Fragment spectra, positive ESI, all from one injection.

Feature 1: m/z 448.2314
# Strong (> 33 %)
133.0651 [C9H9O+] / 297.1331 [C15H21O6+] / 431.2079 [C24H31O7+ (NH3 lost)]
# Medium (8–33 %)
279.1219 [C15H19O5+] / 431.3199 / 448.2359 [precursor]
# Weak (≤ 8 %)
129.0556 / 135.0801 / 151.0748 / 395.2905 / 413.1987
Call: Likely formula C24H30O7 ([M+NH4]+, ion C24H34NO7+). Confidence 0.97. RT = 40 s

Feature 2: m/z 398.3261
# Strong (> 33 %)
398.3275 [precursor]
# Medium (8–33 %)
119.0863 [C9H11+] / 135.0809 [C9H11O+] / 264.1312
# Weak (≤ 8 %)
69.0367 / 85.0287 [C4H5O2+] / 95.0481 [C6H7O+] / 101.0222 [C4H5O3+] / 107.0845 [C8H11+] / 108.0910 / 120.0872 / 129.0544 [C6H9O3+] / 133.0659 / 133.1029 / 134.0680 / 136.0829 / 144.1003 / 145.0992 / 146.1049 / 149.0975 / 150.0995 / 157.0985 / 171.1150 / 172.1189 / 199.1132 / 200.1180 [C14H16O+•] / 207.1010 [C12H15O3+] / 208.1040 / 237.2203 [C16H29O+] / 263.1304 / 338.2086 / 338.9754 / 339.2542 [C20H35O4+ (C3H9N lost)] / 345.2748 / 363.2932 / 381.1989
Call: acylcarnitine; CAR 16:1; C23H43NO4; [M+H]+. RT = 65 s

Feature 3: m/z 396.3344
# Strong (> 33 %)
379.3061 [C20H43O6+ (NH3 lost)] / 396.3286 [precursor]
# Medium (8–33 %)
89.0592 [C4H9O2+] / 133.0861 [C6H13O3+] / 239.1485 [C10H23O6+]
# Weak (≤ 8 %)
71.0901 / 85.1019 [C6H13+] / 133.0648 / 135.0808 [C9H11O+] / 177.1150 / 207.1040 / 229.2137 / 263.1251 / 266.9728 / 337.2082 / 378.1045
Call: Likely formula C20H42O6 ([M+NH4]+, ion C20H46NO6+). Class: Organooxygen compounds. Confidence 0.95. RT = 72 s.
Structure candidates for C20H42O6 [M+NH4]+, most likely first: 2-[2-[2-[2-(2-decoxyethoxy)ethoxy]ethoxy]ethoxy]ethanol, CCCCCCCCCCOCCOCCOCCOCCOCCO: 35% | CC(C)CCCCCCCOCCOCCOCCOCCOCCO: 11% | CCCCCCC(C)CCOCCOCCOCCOCCOCCO: 5% | CCCCC(C)CCCCOCCOCCOCCOCCOCCO: 5% | CCCCCCCC(C)COCCOCCOCCOCCOCCO: 5% | other: 39%

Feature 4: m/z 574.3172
# Strong (> 33 %)
279.1596 [C16H23O4+] / 557.2943 [C26H46NaO11+ (NH3 lost)] / 574.3215 [precursor]
# Medium (8–33 %)
119.0855 [C9H11+] / 149.0232 [C8H5O3+] / 205.0860 [C12H13O3+] / 421.2072 [C19H33O10+] / 423.2193
# Weak (≤ 8 %)
133.0641 / 171.0463 / 184.0720 / 253.1248 / 271.1358 / 289.1490 / 296.1823 / 518.3296 / 539.2792
Call: Ion C26H49NNaO11+; neutral C26H49NO11, RDBE 3; structure open. RT = 101 s

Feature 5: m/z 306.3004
# Strong (> 33 %)
89.0604 / 107.0709 [C4H11O3+] / 289.2733 [C17H37O3+ (NH3 lost)] / 306.2984 [precursor]
# Weak (≤ 8 %)
57.0708 / 71.0874 / 88.1142 / 99.1205 / 204.9831 / 219.1706 / 289.2345
Call: Likely formula C17H36O3 ([M+NH4]+, ion C17H40NO3+). Class: Organooxygen compounds. Confidence 0.95. RT = 138 s.
Structure candidates for C17H36O3 [M+NH4]+, most likely first: 2-(2-tridecoxyethoxy)ethanol, CCCCCCCCCCCCCOCCOCCO: 44% | 2-[2-(11-methyldodecoxy)ethoxy]ethanol, CC(C)CCCCCCCCCCOCCOCCO: 3% | other: 53%

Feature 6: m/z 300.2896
# Strong (> 33 %)
300.2895 [precursor]
# Medium (8–33 %)
62.0618 / 283.2644 [C18H35O2+ (NH3 lost)]
# Weak (≤ 8 %)
57.0741 / 71.0855 [C5H11+] / 81.0717 / 95.0869 / 109.1046 / 130.9415 / 133.0821 / 187.0033 / 243.0566 / 282.2819 / 283.1889
Call: The ion is C18H38NO2+. Class: Organonitrogen compounds. Confidence 1.00. RT = 141 s

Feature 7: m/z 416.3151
# Strong (> 33 %)
135.0799 [C9H11O+] / 191.1427 [C13H19O+] / 287.1623 [C18H23O3+] / 343.2267 [C22H31O3+ (C4H11N lost)] / 399.3445
# Medium (8–33 %)
88.1128 / 107.0486 [C7H7O+] / 119.0835 / 120.0917 / 133.0664 / 193.1214 [C12H17O2+] / 247.2065 [C17H27O+] / 249.1877 / 255.2021 / 339.2328 [C23H31O2+ (C3H11NO lost)] / 349.3072 / 381.3643 / 399.2036 / 399.2613 / 399.3076
# Weak (≤ 8 %)
85.1024 / 89.1140 / 102.1283 / 107.0863 [C8H11+] / 111.0443 [C6H7O2+] / 128.9490 / 129.0531 / 129.0621 / 147.1178 / 151.0766 / 175.0156 / 253.2100 / 381.2245 / 381.3270 / 398.3666 / 399.2347
Call: The ion is C26H42NO3+. Class: Benzene and substituted derivatives. Confidence 0.93. RT = 260 s

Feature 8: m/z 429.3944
# Strong (> 33 %)
109.1003 [C8H13+] / 393.3739 [C26H49O2+ (2 H2O lost)] / 411.3809 [C26H51O3+ (H2O lost)]
# Medium (8–33 %)
127.1112 [C8H15O+] / 429.3973 [precursor]
# Weak (≤ 8 %)
57.0733 / 67.0548 [C5H7+] / 81.0693 [C6H9+] / 165.0912 / 267.2704 / 412.3983
Call: Likely formula C26H52O4 ([M+H]+, ion C26H53O4+). Confidence 1.00. RT = 274 s

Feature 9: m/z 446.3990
# Strong (> 33 %)
428.3900 [C29H50NO+ (H2O lost)]
# Medium (8–33 %)
165.0901 [C10H13O2+] / 429.3728 [C29H49O2+ (NH3 lost)]
# Weak (≤ 8 %)
164.1072 [C10H14NO+] / 289.2894 / 290.2889 / 308.3058 / 418.3593 / 429.3391
Call: Best ion formula, uncertain: C29H52NO2+. Another ion of the same compound would help confirm this. Confidence 0.69. RT = 300 s

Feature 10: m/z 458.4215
# Strong (> 33 %)
458.4206 [precursor]
# Medium (8–33 %)
174.1484 [C9H20NO2+] / 325.3094 [C21H41O2+]
# Weak (≤ 8 %)
98.0962 [C6H12N+] / 156.1382 [C9H18NO+] / 423.4026 / 440.4079 [C27H54NO3+ (H2O lost)] / 441.3951 [C27H53O4+ (NH3 lost)]
Call: Likely formula C27H55NO4 ([M+H]+, ion C27H56NO4+). Class: Fatty Acyls. Confidence 0.94. RT = 312 s.
Structure candidates for C27H55NO4 [M+H]+, most likely first: CCCCCCCCCCCCCCCCCC(=O)OC(C)CN(CC(C)O)CC(C)O (in silico): 10% | other: 90%

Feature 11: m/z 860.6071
# Strong (> 33 %)
518.4917 [C34H64NO2+] / 842.6025 [C46H84NO12+ (H2O lost)] / 860.6178 [precursor]
# Medium (8–33 %)
413.2650 / 414.2752 [C26H38O4+•]
# Weak (≤ 8 %)
262.2487 / 264.2708 / 280.2591 / 469.3693 / 470.3342 [C22H48NO9+] / 470.3704 / 500.4853 / 502.4927 / 536.4719 / 536.4999 [C34H66NO3+] / 619.4529 / 675.5394 / 680.5386 / 787.3973 / 798.5219 / 800.4974 / 800.5162 / 800.5419 / 802.5112 / 802.5448 [C43H78O13+•] / 802.5637 [C43H80NO12+ (C3H6O lost)] / 816.5121 / 827.5474
Call: Likely formula C46H85NO13 ([M+H]+, ion C46H86NO13+). Class: Sphingolipids. Confidence 0.97. RT = 325 s

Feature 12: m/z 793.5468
# Strong (> 33 %)
711.5395 / 734.4280
# Medium (8–33 %)
184.0732 / 409.1866 / 491.2910 [C26H45NaO5P+] / 528.4862 / 652.4720 / 733.5955
# Weak (≤ 8 %)
311.3104 / 490.3022 / 550.5188 / 652.4434 / 711.5795 / 752.5115
Call: The ion is C42H79N2NaO8P+. Another ion of the same compound would help confirm this. Confidence 0.90. RT = 332 s

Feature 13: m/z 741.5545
# Strong (> 33 %)
741.5543 [precursor]
# Medium (8–33 %)
558.4838 / 682.4772 [C36H70NNaO7P+ (C3H9N lost)]
# Weak (≤ 8 %)
184.0774 / 730.5349
Call: Likely formula C39H79N2O7P ([M+Na]+, ion C39H79N2NaO7P+). Class: Sphingolipids. Confidence 0.96. RT = 336 s

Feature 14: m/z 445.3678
# Strong (> 33 %)
445.3686 [precursor]
# Medium (8–33 %)
307.2989 [C21H39O+] / 417.3742 [C28H49O2+ (CO lost)]
# Weak (≤ 8 %)
57.0710 / 81.0708 / 83.0855 [C6H11+] / 97.1013 [C7H13+] / 107.0838 / 109.1004 [C8H13+] / 111.1203 / 123.1189 / 137.0610 / 139.0752 [C8H11O2+] / 149.1314 [C11H17+] / 151.0751 [C9H11O2+] / 163.1487 [C12H19+] / 165.0526 / 165.0897 [C10H13O2+] / 177.1631 [C13H21+] / 189.1319 / 193.0851 [C11H13O3+] / 203.1054 [C13H15O2+] / 219.1407 / 231.1349 / 235.1311 [C14H19O3+] / 245.1508 / 289.2916 / 319.2280 [C20H31O3+] / 333.2416 [C21H33O3+] / 385.3482 [C27H45O+ (C2H4O2 lost)] / 399.3690 / 403.3624 / 409.3466 [C29H45O+ (2 H2O lost)] / 427.3564 [C29H47O2+ (H2O lost)] / 428.3680 / 428.3926
Call: The ion is C29H49O3+. Confidence 0.98. RT = 356 s

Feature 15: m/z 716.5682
# Strong (> 33 %)
536.5034 [C34H66NO3+] / 698.5556 [C40H76NO8+ (H2O lost)] / 716.5622 [precursor]
# Medium (8–33 %)
184.0723 [C9H12O4+•] / 264.2692 [C18H34N+] / 518.4913 [C34H64NO2+]
# Weak (≤ 8 %)
252.2687 [C17H34N+] / 272.2592 / 282.2799 / 506.4952 [C33H64NO2+] / 520.5124 / 554.5133 [C34H68NO4+] / 575.4967
Call: Likely formula C40H77NO9 ([M+H]+, ion C40H78NO9+). Class: Sphingolipids. Confidence 0.99. RT = 356 s

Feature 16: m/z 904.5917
# Strong (> 33 %)
627.5363
# Medium (8–33 %)
887.5644 [C47H84O13P+ (NH3 lost)] / 904.5916 [precursor]
# Weak (≤ 8 %)
341.3058 [C21H41O3+]
Call: The ion is C47H87NO13P+. Class: Glycerophospholipids. Confidence 0.99. RT = 358 s

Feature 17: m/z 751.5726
# Strong (> 33 %)
692.4993 [C38H72NNaO6P+ (C3H9N lost)] / 751.5724 [precursor]
# Medium (8–33 %)
568.5068
# Weak (≤ 8 %)
146.9814 / 528.5143 / 546.5248 / 749.1774
Call: The ion is C41H81N2NaO6P+. Confidence 1.00. RT = 359 s

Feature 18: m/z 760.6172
# Strong (> 33 %)
184.0727 [C5H15NO4P+] / 185.0754 / 186.0771
# Medium (8–33 %)
758.1519
# Weak (≤ 8 %)
86.0975 / 124.9998 [C2H6O4P+] / 497.3454 / 498.3427
Call: ether phosphatidylcholine; PC O-35:1; C43H86NO7P; [M+H]+. RT = 374 s

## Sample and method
Species: Homo sapiens
Study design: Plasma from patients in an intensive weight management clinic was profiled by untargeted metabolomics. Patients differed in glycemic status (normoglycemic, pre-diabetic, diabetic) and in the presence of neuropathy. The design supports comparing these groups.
Method: reversed-phase LC-MS QTOF positive mode
Neuropathy: Neuropathy
Clinical group: Normoglycemic
Material: plasma
Dataset: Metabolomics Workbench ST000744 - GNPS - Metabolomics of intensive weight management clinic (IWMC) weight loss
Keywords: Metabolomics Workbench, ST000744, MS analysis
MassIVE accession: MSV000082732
